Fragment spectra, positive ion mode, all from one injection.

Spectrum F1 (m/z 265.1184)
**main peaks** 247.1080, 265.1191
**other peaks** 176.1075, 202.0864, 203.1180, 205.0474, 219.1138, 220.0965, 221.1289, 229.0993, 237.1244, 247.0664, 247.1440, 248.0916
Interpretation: Composition C13H17N2O4+; not identified further. (p = 1.00). RT = 127 s.
Peak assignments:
  176.1075 C11H14NO+ (loss of C2H3NO3)
  202.0864 C12H12NO2+ (loss of CH5NO2)
  203.1180 C12H15N2O+ (loss of CH2O3)
  219.1138 C12H15N2O2+ (loss of CH2O2)
  220.0965 C12H14NO3+ (loss of CH3NO)
  221.1289 C12H17N2O2+ (loss of CO2)
  237.1244 C12H17N2O3+ (loss of CO)
  247.1080 C13H15N2O3+ (loss of H2O)
  248.0916 C13H14NO4+ (loss of NH3)
  265.1191 precursor

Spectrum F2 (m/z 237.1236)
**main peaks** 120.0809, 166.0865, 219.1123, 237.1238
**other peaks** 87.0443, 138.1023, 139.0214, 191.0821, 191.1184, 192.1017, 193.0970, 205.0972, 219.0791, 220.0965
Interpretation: Composition C12H17N2O3+; not identified further. (p = 1.00). RT = 128 s.
Peak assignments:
  87.0443 C4H7O2+
  120.0809 C8H10N+
  166.0865 C9H12NO2+ (loss of C3H5NO)
  191.0821 C10H11N2O2+ (loss of C2H6O)
  191.1184 C11H15N2O+ (loss of CH2O2)
  192.1017 C11H14NO2+ (loss of CH3NO)
  193.0970 C10H13N2O2+ (loss of C2H4O)
  205.0972 C11H13N2O2+ (loss of CH4O)
  219.1123 C12H15N2O2+ (loss of H2O)
  220.0965 C12H14NO3+ (loss of NH3)
  237.1238 precursor

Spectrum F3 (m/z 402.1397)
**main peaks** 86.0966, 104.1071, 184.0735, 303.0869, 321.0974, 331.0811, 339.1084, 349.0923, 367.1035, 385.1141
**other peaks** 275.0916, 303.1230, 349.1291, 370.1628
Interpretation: Level 4: C17H24NO10+. RT = 128 s.
Peak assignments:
  184.0735 C9H12O4+•
  275.0916 C15H15O5+
  303.0869 C16H15O6+ (loss of CH9NO4)
  321.0974 C16H17O7+ (loss of CH7NO3)
  331.0811 C17H15O7+ (loss of H9NO3)
  339.1084 C16H19O8+ (loss of CH5NO2)
  349.0923 C17H17O8+ (loss of 2 H2O + NH3)
  367.1035 C17H19O9+ (loss of H2O + NH3)
  385.1141 C17H21O10+ (loss of NH3)

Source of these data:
Source given for the study: Ocean Environmental Samples
Acquired on: Q Exactive
Sample: method: Q Exactive
Study: 220420 EcoHABMBARI0421 EnvMetabOrbi
Repository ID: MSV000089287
